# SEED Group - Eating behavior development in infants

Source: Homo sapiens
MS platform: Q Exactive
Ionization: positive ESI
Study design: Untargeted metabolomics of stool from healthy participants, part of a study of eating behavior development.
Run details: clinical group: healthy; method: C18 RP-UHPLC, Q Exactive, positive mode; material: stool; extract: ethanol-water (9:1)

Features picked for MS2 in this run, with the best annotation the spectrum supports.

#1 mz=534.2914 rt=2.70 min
70.0653;78%(C4H8N+)  86.0964;24%(C5H12N+)  116.0705;18%(C5H10NO2+)  183.1490;5%(C10H19N2O+)  211.1440;7%(C11H19N2O2+)  213.1232;100%(C10H17N2O3+)  214.1266;5%  326.2068;5%(C16H28N3O4+)
Assignment: Ion C26H40N5O7+, likely [M+H]+ of C26H39N5O7; structure open.

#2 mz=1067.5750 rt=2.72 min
70.0653;50%(C4H8N+)  86.0964;14%(C5H12N+)  116.0704;12%(C5H10NO2+)  183.1489;4%(C10H19N2O+)  211.1439;7%(C11H19N2O2+)  213.1230;100%(C10H17N2O3+)  326.2067;10%(C16H28N3O4+)
Assignment: Ion formula C52H79N10O14+; adduct and structure open.

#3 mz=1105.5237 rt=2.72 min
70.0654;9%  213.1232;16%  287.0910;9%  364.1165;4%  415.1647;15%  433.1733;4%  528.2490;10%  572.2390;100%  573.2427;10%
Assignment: Unknown.

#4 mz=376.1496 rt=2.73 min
130.0650;24%(C9H8N+)  144.1018;5%(C7H14NO2+)  146.0599;5%(C9H8NO+)  183.0915;17%(C12H11N2+)  184.0756;100%(C12H10NO+)  185.0792;4%  188.0704;16%(C11H10NO2+)  229.0970;63%(C13H13N2O2+)
Assignment: Formula only (level 4): C18H21N3O6, [M+H]+.

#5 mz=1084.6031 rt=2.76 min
70.0653;42%(C4H8N+)  86.0964;12%(C5H12N+)  116.0705;10%(C5H10NO2+)  183.1490;4%(C10H19N2O+)  211.1440;6%(C11H19N2O2+)  213.1232;100%(C10H17N2O3+)  326.2069;11%(C16H28N3O4+)  534.2917;5%
Assignment: Ion formula C52H82N11O14+; adduct and structure open. Another ion of the same compound would help confirm this.

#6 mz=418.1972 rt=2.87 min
70.0654;81%(C4H8N+)  86.0965;6%(C5H12N+)  89.0597;7%  98.0600;12%(C5H8NO+)  116.0705;21%(C5H10NO2+)  126.0549;6%(C6H8NO2+)  132.0807;13%(C9H10N+)  178.0862;100%(C10H12NO2+)  213.1234;77%(C10H17N2O3+)  275.1385;22%(C15H19N2O3+)  303.1336;9%(C16H19N2O4+)  319.1359;22%  382.2378;5%  400.2483;6%  418.2030;16%
Assignment: Ion C21H28N3O6+, likely [M+H]+ of C21H27N3O6; structure open.

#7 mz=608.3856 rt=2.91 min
62.0604;8%  87.0441;12%(C4H7O2+)  89.0597;100%(C4H9O2+)  133.0858;58%  177.1120;14%(C8H17O4+)
Assignment: Ion formula C26H58NO14+; adduct and structure open. Likely class: Organooxygen compounds.

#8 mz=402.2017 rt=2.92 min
70.0654;7%(C4H8N+)  84.0808;7%(C5H10N+)  112.0756;100%(C6H10NO+)  116.0705;10%(C5H10NO2+)  213.1386;14%(C14H17N2+)  231.1492;4%(C14H19N2O+)  259.1437;18%(C15H19N2O2+)  269.1280;6%(C16H17N2O2+)  287.1386;8%(C16H19N2O3+)
Assignment: Ion C21H28N3O5+, likely [M+H]+ of C21H27N3O5; structure open.

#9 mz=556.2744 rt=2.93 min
70.0654;9%(C4H8N+)  86.0966;3%(C5H12N+)  89.0597;2%  116.0706;2%(C5H10NO2+)  138.0525;13%(C5H9NNaO2+)  203.0788;2%(C9H12N2NaO2+)  213.1234;5%(C10H17N2O3+)  230.0900;6%(C10H13N3NaO2+)  231.0738;5%(C10H12N2NaO3+)  235.1052;9%(C10H16N2NaO3+)  249.0844;7%(C10H14N2NaO4+)  251.1357;2%  293.1426;7%(C8H22N4NaO6+)  316.1628;12%(C15H23N3NaO3+)  344.1580;5%(C16H23N3NaO4+)  348.1901;3%(C16H27N3NaO4+)  362.1687;21%(C16H25N3NaO5+)  459.2213;40%(C21H32N4NaO6+ loss of C5H7NO)  460.2245;4%  556.2740;100%(C26H39N5NaO7+ precursor)
Assignment: Ion C26H39N5NaO7+, likely [M+Na]+ of C26H39N5O7; structure open. Likely class: Polypeptides.
Structure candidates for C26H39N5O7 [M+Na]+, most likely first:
  CCC(C)C(NC(=O)C1CCCN1C(=O)C1CCC(=O)N1)C(=O)N1CCCC1C(=O)N1CCCC1C(=O)O (in silico): 0.09
  CC(C)CC(NC(=O)C1CCCN1C(=O)C1CCC(=O)N1)C(=O)N1CCCC1C(=O)N1CCCC1C(=O)O (in silico): 0.04
  none of these: 0.87

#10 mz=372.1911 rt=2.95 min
70.0654;18%(C4H8N+)  84.0808;21%(C5H10N+)  100.0757;4%(C5H10NO+)  120.0807;4%(C8H10N+)  128.0705;55%(C6H10NO2+)  132.0807;100%(C9H10N+)  133.0846;5%  201.1384;99%(C13H17N2+)  202.1418;5%  229.1334;37%(C14H17N2O+)  257.1281;42%(C15H17N2O2+)  275.1385;17%(C15H19N2O3+ loss of C5H7NO)  372.1935;8%(C20H26N3O4+ precursor)
Assignment: Ion C20H26N3O4+, likely [M+H]+ of C20H25N3O4; structure open. Likely class: Carboxylic acids and derivatives.

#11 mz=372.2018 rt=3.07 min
70.0654;7%(C4H8N+)  71.0494;6%(C4H7O+)  73.0286;7%(C3H5O2+)  84.0808;38%(C5H10N+)  85.0284;15%(C4H5O2+)  85.0648;31%(C5H9O+)  86.0964;7%(C5H12N+)  87.0441;8%(C4H7O2+)  89.0597;100%(C4H9O2+)  90.0630;6%  91.0541;6%(C7H7+)  100.0757;9%(C5H10NO+)  102.0913;8%(C5H12NO+)  105.0698;6%(C8H9+)  107.0854;17%(C8H11+)  119.0855;10%(C9H11+)  133.0859;47%  133.1007;12%  148.0968;16%(C6H14NO3+)  161.0961;19%(C11H13O+)  163.0278;6%  163.1117;6%(C11H15O+)  165.0910;14%(C10H13O2+)  177.1122;12%(C8H17O4+)  179.1066;29%(C11H15O2+)  189.0909;22%(C12H13O2+)  191.1066;6%(C12H15O2+)  207.0540;7%  207.1013;7%(C12H15O3+)  233.0695;9%  266.1746;40%(C15H24NO3+)  290.1744;13%(C17H24NO3+ loss of CH6O4)  308.1848;51%(C17H26NO4+ loss of CH2O2 + H2O)  348.1604;19%  348.6622;11%  354.1917;52%(C18H28NO6+ loss of H2O)
Assignment: Tentative composition C18H30NO7+.

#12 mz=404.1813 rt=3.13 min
70.0654;10%(C4H8N+)  86.0964;11%(C5H12N+)  87.0440;5%(C4H7O2+)  89.0597;5%(C4H9O2+)  116.0704;6%(C5H10NO2+)  130.0648;6%(C9H8N+)  146.0598;6%(C9H8NO+)  157.0757;7%(C10H9N2+)  158.0601;22%(C10H8NO+)  160.0757;10%(C10H10NO+)  183.0914;7%(C12H11N2+)  184.0757;8%(C12H10NO+)  199.0864;31%(C12H11N2O+)  201.1022;9%(C12H13N2O+)  213.1232;32%(C10H17N2O3+)  229.0972;18%(C13H13N2O2+)  235.1188;9%  245.0918;100%(C13H13N2O3+)  246.0952;7%  259.1285;8%(C11H19N2O5+)  261.0974;8%  358.1761;23%(C19H24N3O4+ loss of CH2O2)  386.1696;5%(C20H24N3O5+ loss of H2O)  404.1794;13%(C20H26N3O6+ precursor)
Assignment: Ion C20H26N3O6+, likely [M+H]+ of C20H25N3O6; structure open.

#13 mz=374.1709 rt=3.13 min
85.0285;7%(C4H5O2+)  130.0651;24%(C9H8N+)  135.1167;5%(C10H15+)  183.0916;14%(C12H11N2+)  184.0756;100%(C12H10NO+)  185.0793;5%  188.0705;5%(C11H10NO2+)  191.1065;6%(C12H15O2+)  229.0971;57%(C13H13N2O2+)  338.1956;5%  374.1708;5%(C19H24N3O5+ precursor)
Assignment: Ion C19H24N3O5+; neutral C19H23N3O5, RDBE 10; structure open.

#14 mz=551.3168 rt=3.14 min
70.0654;51%(C4H8N+)  86.0964;17%(C5H12N+)  89.0596;5%  116.0705;13%(C5H10NO2+)  183.1490;4%(C10H19N2O+)  211.1441;7%(C11H19N2O2+)  213.1233;100%(C10H17N2O3+)  214.1267;4%  326.2071;9%(C16H28N3O4+)
Assignment: Ion C26H43N6O7+, likely [M+H]+ of C26H42N6O7; structure open. Likely class: Polypeptides.
Structure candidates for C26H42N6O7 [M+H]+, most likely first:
  CC(C)CC(NC(=O)C1CCCN1C(=O)C(N)CCC(N)=O)C(=O)N1CCCC1C(=O)N1CCCC1C(=O)O (in silico): 0.08
  CCC(C)C(NC(=O)C(CCC(N)=O)NC(=O)C1CCCN1)C(=O)N1CCCC1C(=O)N1CCCC1C(=O)O (in silico): 0.03
  CCC(C)C(NC(=O)C1CCCN1C(=O)C(N)CCC(N)=O)C(=O)N1CCCC1C(=O)N1CCCC1C(=O)O (in silico): 0.03
  none of these: 0.86

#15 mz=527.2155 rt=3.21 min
221.0848;11%(C12H12FNO2+•)  239.0953;24%(C12H14FNO3+•)  257.1057;8%  265.0742;17%  283.0847;97%  301.0951;100%  302.0985;4%  509.2053;6%(C24H26FN8O4+ loss of H2O)  527.2161;5%(C24H28FN8O5+ precursor)
Assignment: Level 4: C24H28FN8O5+.

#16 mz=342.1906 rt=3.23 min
70.0654;54%(C4H8N+)  81.0700;8%(C6H9+)  100.0756;20%(C5H10NO+)  116.0705;100%(C5H10NO2+)  131.0854;7%(C10H11+)  145.1011;11%(C11H13+)  161.0961;5%(C11H13O+)  163.1116;11%(C11H15O+)  179.1065;7%(C11H15O2+)  189.0908;4%  191.1065;12%(C12H15O2+)  306.1691;21%(C17H24NO4+ loss of 2 H2O)  324.1804;23%(C17H26NO5+ loss of H2O)  342.1891;4%(C17H28NO6+ precursor)
Assignment: Ion formula C17H28NO6+; adduct and structure open. Likely class: Carboxylic acids and derivatives.

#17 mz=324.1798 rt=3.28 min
70.0653;57%(C4H8N+)  81.0699;8%(C6H9+)  114.0549;4%(C5H8NO2+)  116.0705;100%(C5H10NO2+)  131.0854;7%(C10H11+)  145.1011;11%(C11H13+)  163.1116;10%(C11H15O+)  191.1065;7%(C12H15O2+)  306.1691;15%(C17H24NO4+ loss of H2O)  324.1802;11%(C17H26NO5+ precursor)
Assignment: Ion formula C17H26NO5+; adduct and structure open. Possibly an in-source product of 16.

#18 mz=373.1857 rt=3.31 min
57.0339;4%(C3H5O+)  69.0338;23%(C4H5O+)  69.0702;4%(C5H9+)  81.0700;7%(C6H9+)  85.0285;100%(C4H5O2+)  91.0542;6%(C7H7+)  97.0284;53%(C5H5O2+)  99.0440;5%(C5H7O2+)  105.0698;8%(C8H9+)  107.0855;5%(C8H11+)  109.0284;4%(C6H5O2+)  119.0854;5%(C9H11+)  127.0389;33%(C6H7O3+)  133.1011;28%  137.0597;6%(C8H9O2+)  145.0495;10%(C6H9O4+)  147.1168;44%(C11H15+)  165.1274;14%(C11H17O+)  175.1117;7%(C12H15O+)  193.1222;51%(C12H17O2+)  211.1328;22%(C12H19O3+)
Assignment: Ion formula C18H29O8+; adduct and structure open.
